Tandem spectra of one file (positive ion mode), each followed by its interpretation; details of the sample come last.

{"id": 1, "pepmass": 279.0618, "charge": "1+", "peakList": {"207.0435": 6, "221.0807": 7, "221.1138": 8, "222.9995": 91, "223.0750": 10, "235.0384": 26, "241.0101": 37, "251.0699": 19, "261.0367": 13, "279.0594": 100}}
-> Not annotated. RT = 311 s

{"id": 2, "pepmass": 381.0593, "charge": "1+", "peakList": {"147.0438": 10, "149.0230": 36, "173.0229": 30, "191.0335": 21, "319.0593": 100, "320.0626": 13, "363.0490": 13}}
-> The ion is C20H13O8+. Estimated probability 0.97. RT = 312 s.
Fragment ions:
147.0438 C9H7O2+
149.0230 C8H5O3+
191.0335 C10H7O4+
319.0593 C19H11O5+
363.0490 C20H11O7+

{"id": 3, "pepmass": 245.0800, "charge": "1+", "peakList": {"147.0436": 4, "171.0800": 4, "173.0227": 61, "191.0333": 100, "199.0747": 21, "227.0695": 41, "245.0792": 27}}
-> The ion is C14H13O4+. Estimated probability 1.00. RT = 314 s.
Fragment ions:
147.0436 C9H7O2+
191.0333 C10H7O4+
199.0747 C13H11O2+
227.0695 C14H11O3+
245.0792 C14H13O4+ precursor

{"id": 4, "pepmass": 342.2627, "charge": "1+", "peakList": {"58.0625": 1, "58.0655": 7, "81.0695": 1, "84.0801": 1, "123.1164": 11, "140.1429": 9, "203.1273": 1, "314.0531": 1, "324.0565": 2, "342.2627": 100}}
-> The ion is C19H36NO4+. Class: Fatty Acyls. Estimated probability 1.00. RT = 324 s.
Fragment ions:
58.0655 C3H8N+
81.0695 C6H9+
84.0801 C5H10N+
123.1164 C9H15+
140.1429 C9H18N+
203.1273 C10H19O4+
342.2627 C19H36NO4+ precursor

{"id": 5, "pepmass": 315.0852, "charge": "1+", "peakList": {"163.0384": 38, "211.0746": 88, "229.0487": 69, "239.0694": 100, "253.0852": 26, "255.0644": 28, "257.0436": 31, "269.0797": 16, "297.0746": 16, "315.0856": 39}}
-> The ion is C17H15O6+. Estimated probability 1.00. RT = 328 s.
Fragment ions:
163.0384 C9H7O3+
211.0746 C14H11O2+
229.0487 C13H9O4+
239.0694 C15H11O3+
253.0852 C16H13O3+
255.0644 C15H11O4+
257.0436 C14H9O5+
269.0797 C16H13O4+
297.0746 C17H13O5+
315.0856 C17H15O6+ precursor

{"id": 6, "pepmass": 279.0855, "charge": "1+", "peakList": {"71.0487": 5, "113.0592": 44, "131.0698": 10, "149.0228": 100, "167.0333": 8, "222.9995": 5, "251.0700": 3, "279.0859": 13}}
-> The ion is C14H15O6+. Estimated probability 0.99. RT = 331 s.
Fragment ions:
71.0487 C4H7O+
113.0592 C6H9O2+
131.0698 C6H11O3+
149.0228 C8H5O3+
167.0333 C8H7O4+
279.0859 C14H15O6+ precursor

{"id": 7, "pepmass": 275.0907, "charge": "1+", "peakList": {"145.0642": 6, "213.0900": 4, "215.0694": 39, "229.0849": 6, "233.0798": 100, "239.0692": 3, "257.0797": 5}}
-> The ion is C15H15O5+. Estimated probability 1.00. RT = 333 s.
Fragment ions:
145.0642 C10H9O+
215.0694 C13H11O3+
229.0849 C14H13O3+
233.0798 C13H13O4+
257.0797 C15H13O4+

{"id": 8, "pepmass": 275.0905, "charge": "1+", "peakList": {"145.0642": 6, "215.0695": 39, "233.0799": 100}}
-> The ion is C15H15O5+. Estimated probability 1.00. RT = 334 s.
Fragment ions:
145.0642 C10H9O+
215.0695 C13H11O3+
233.0799 C13H13O4+

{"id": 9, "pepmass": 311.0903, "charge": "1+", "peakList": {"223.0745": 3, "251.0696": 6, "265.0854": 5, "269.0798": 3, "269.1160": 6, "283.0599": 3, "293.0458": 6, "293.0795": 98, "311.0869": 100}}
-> Not annotated. RT = 345 s

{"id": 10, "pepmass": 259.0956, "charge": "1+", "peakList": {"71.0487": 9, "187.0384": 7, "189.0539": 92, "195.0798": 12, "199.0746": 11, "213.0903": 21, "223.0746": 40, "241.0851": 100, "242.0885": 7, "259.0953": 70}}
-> C15H15O4+; most likely C15H14O4 as [M+H]+. No structure assigned. Estimated probability 0.96. RT = 346 s.
Fragment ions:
71.0487 C4H7O+
187.0384 C11H7O3+
189.0539 C11H9O3+
195.0798 C14H11O+
199.0746 C13H11O2+
213.0903 C14H13O2+
223.0746 C15H11O2+
241.0851 C15H13O3+
259.0953 C15H15O4+ precursor

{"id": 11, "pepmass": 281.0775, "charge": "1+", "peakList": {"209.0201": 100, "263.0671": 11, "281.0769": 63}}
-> C15H14NaO4+; most likely C15H14O4 as [M+Na]+. No structure assigned. Estimated probability 0.98. RT = 346 s.
Fragment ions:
209.0201 C11H6NaO3+
263.0671 C15H12NaO3+
281.0769 C15H14NaO4+ precursor

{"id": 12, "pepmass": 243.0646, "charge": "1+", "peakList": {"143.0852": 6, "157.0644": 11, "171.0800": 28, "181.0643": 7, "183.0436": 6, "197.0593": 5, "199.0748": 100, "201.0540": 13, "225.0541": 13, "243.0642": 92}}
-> The ion is C14H11O4+. Estimated probability 0.99. RT = 356 s.
Fragment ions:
143.0852 C11H11+
157.0644 C11H9O+
171.0800 C12H11O+
181.0643 C13H9O+
183.0436 C12H7O2+
197.0593 C13H9O2+
199.0748 C13H11O2+
201.0540 C12H9O3+
225.0541 C14H9O3+
243.0642 C14H11O4+ precursor

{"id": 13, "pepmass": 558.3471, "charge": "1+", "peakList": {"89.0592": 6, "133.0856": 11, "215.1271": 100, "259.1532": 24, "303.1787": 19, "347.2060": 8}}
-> C25H52NO12+; most likely C25H48O12 as [M+NH4]+. No structure assigned. Estimated probability 0.96. RT = 357 s.
Ranked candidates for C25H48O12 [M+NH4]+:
O=C(O)CCCCCCCC(=O)OCCOCCOCCOCCOCCOCCOCCOCCO (in silico): 13%
O=C(CCCCCCCC(=O)OCCOCCOCCOCCO)OCCOCCOCCOCCO (in silico): 9%
none of these: 78%
Fragment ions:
89.0592 C4H9O2+
133.0856 C6H13O3+
215.1271 C11H19O4+
259.1532 C13H23O5+
303.1787 C15H27O6+

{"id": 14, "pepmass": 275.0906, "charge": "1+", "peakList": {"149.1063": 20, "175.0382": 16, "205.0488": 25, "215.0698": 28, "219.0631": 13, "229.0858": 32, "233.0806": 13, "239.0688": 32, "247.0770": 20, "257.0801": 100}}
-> C15H15O5+; most likely C15H14O5 as [M+H]+. No structure assigned. Estimated probability 0.96. RT = 359 s.
Fragment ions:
175.0382 C10H7O3+
205.0488 C11H9O4+
215.0698 C13H11O3+
229.0858 C14H13O3+
233.0806 C13H13O4+
239.0688 C15H11O3+
257.0801 C15H13O4+

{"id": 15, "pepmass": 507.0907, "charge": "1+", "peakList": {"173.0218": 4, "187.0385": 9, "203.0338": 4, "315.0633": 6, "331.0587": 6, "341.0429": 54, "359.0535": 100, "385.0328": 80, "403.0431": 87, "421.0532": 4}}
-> No confident match or formula. RT = 360 s

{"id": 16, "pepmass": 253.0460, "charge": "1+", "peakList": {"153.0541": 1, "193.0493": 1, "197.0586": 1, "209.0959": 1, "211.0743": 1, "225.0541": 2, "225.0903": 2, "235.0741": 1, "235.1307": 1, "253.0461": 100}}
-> Not annotated. RT = 363 s

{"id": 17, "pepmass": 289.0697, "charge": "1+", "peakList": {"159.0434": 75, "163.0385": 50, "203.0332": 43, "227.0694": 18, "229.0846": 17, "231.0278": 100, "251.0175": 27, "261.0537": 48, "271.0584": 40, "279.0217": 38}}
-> C15H13O6+; most likely C15H12O6 as [M+H]+. No structure assigned. Estimated probability 0.85. RT = 373 s.
Ranked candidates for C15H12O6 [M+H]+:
Eriodictyol, O=C1CC(c2ccc(O)c(O)c2)Oc2cc(O)cc(O)c21: 12%
none of these: 88%
Fragment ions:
159.0434 C10H7O2+
163.0385 C9H7O3+
203.0332 C11H7O4+
227.0694 C14H11O3+
231.0278 C12H7O5+
271.0584 C15H11O5+

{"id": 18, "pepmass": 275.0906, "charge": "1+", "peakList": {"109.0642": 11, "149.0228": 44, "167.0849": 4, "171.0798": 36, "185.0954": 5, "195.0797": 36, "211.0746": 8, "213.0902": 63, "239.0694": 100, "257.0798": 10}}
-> C15H15O5+; most likely C15H14O5 as [M+H]+. No structure assigned. Estimated probability 0.81. RT = 378 s.
Fragment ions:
109.0642 C7H9O+
149.0228 C8H5O3+
171.0798 C12H11O+
185.0954 C13H13O+
195.0797 C14H11O+
211.0746 C14H11O2+
213.0902 C14H13O2+
239.0694 C15H11O3+
257.0798 C15H13O4+

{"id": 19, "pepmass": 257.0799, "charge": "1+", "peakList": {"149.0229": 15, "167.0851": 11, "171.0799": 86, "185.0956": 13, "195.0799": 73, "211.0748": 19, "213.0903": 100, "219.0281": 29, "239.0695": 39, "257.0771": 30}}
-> The ion is C15H13O4+. Estimated probability 1.00. RT = 380 s.
Fragment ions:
149.0229 C8H5O3+
167.0851 C13H11+
171.0799 C12H11O+
185.0956 C13H13O+
195.0799 C14H11O+
211.0748 C14H11O2+
213.0903 C14H13O2+
239.0695 C15H11O3+
257.0771 C15H13O4+ precursor

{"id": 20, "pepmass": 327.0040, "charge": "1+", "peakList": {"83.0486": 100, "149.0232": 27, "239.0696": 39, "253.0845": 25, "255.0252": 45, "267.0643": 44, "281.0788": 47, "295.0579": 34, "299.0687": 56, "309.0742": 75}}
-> Unassigned. RT = 385 s

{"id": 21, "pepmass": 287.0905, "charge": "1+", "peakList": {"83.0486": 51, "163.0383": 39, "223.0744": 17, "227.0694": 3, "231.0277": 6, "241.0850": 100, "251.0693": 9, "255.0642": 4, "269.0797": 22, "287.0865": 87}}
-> No confident match or formula. RT = 390 s

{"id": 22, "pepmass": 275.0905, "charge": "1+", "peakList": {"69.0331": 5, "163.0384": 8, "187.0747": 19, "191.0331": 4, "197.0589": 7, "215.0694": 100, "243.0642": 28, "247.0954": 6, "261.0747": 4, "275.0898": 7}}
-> The ion is C15H15O5+. Estimated probability 1.00. RT = 392 s.
Fragment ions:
69.0331 C4H5O+
163.0384 C9H7O3+
187.0747 C12H11O2+
197.0589 C13H9O2+
215.0694 C13H11O3+
243.0642 C14H11O4+
247.0954 C14H15O4+
275.0898 C15H15O5+ precursor

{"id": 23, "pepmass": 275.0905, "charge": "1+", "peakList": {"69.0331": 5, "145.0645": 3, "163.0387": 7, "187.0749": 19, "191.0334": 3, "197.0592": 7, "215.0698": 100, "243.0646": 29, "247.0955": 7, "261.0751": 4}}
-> The ion is C15H15O5+. Estimated probability 1.00. RT = 393 s.
Fragment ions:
69.0331 C4H5O+
163.0387 C9H7O3+
187.0749 C12H11O2+
197.0592 C13H9O2+
215.0698 C13H11O3+
243.0646 C14H11O4+
247.0955 C14H15O4+

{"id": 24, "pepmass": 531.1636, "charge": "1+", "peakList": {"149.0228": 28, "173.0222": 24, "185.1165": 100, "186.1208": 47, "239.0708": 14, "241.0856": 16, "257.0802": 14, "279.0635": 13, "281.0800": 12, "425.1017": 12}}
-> Unassigned. RT = 401 s

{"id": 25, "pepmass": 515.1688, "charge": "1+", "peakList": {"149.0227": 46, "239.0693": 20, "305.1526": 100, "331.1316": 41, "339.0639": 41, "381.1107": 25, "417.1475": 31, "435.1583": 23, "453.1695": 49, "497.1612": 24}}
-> Not annotated. RT = 417 s

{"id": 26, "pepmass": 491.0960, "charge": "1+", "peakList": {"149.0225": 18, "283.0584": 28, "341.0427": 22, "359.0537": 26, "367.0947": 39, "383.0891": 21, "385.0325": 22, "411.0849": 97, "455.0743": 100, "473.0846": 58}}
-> The ion is C26H19O10+. Estimated probability 0.93. RT = 418 s.
Fragment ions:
149.0225 C8H5O3+
283.0584 C16H11O5+
359.0537 C21H11O6+
367.0947 C24H15O4+
383.0891 C24H15O5+
411.0849 C25H15O6+
455.0743 C26H15O8+
473.0846 C26H17O9+

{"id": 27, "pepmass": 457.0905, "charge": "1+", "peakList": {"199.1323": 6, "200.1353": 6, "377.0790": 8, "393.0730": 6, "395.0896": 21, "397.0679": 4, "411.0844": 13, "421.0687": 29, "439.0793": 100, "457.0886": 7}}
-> The ion is C26H17O8+. Estimated probability 0.99. RT = 428 s.
Fragment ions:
377.0790 C25H13O4+
393.0730 C25H13O5+
395.0896 C25H15O5+
397.0679 C24H13O6+
411.0844 C25H15O6+
439.0793 C26H15O7+
457.0886 C26H17O8+ precursor

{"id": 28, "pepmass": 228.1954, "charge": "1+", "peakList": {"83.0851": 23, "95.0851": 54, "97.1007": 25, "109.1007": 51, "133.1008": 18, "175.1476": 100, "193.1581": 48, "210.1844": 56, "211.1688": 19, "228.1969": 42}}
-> The ion is C13H26NO2+. Class: Fatty Acyls. Estimated probability 1.00. RT = 430 s.
Fragment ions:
83.0851 C6H11+
95.0851 C7H11+
97.1007 C7H13+
109.1007 C8H13+
133.1008 C10H13+
175.1476 C13H19+
193.1581 C13H21O+
210.1844 C13H24NO+
211.1688 C13H23O2+
228.1969 C13H26NO2+ precursor

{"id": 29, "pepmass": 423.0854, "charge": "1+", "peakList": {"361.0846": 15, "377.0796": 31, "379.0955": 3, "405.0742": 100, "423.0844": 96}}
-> Ion formula probably C26H15O6+. Estimated probability 0.67. RT = 455 s.
Fragment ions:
361.0846 C25H13O3+
377.0796 C25H13O4+
423.0844 C26H15O6+ precursor

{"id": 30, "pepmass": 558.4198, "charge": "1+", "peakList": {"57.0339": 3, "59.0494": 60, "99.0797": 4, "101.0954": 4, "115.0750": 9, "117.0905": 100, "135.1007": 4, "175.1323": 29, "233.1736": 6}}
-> Best structure, with high confidence: PPG (9), CC(O)COC(C)COC(C)COC(C)COC(C)COC(C)COC(C)COC(C)COC(C)CO (C27H56O10, [M+NH4]+). Estimated probability 0.95. RT = 467 s.
Ranked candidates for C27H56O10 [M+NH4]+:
PPG (9), CC(O)COC(C)COC(C)COC(C)COC(C)COC(C)COC(C)COC(C)COC(C)CO: 95%
none of these: 5%
Fragment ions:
59.0494 C3H7O+
101.0954 C6H13O+
115.0750 C6H11O2+
117.0905 C6H13O2+
175.1323 C9H19O3+
233.1736 C12H25O4+

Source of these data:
Source given for the study: environmental samples
Instrument: LTQ Orbitrap Elite
Setting: coastal air
Material: aerosol
Method: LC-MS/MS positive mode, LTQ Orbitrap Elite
Latitude and longitude as deposited: 32.87 N, 117.25 W
Dataset: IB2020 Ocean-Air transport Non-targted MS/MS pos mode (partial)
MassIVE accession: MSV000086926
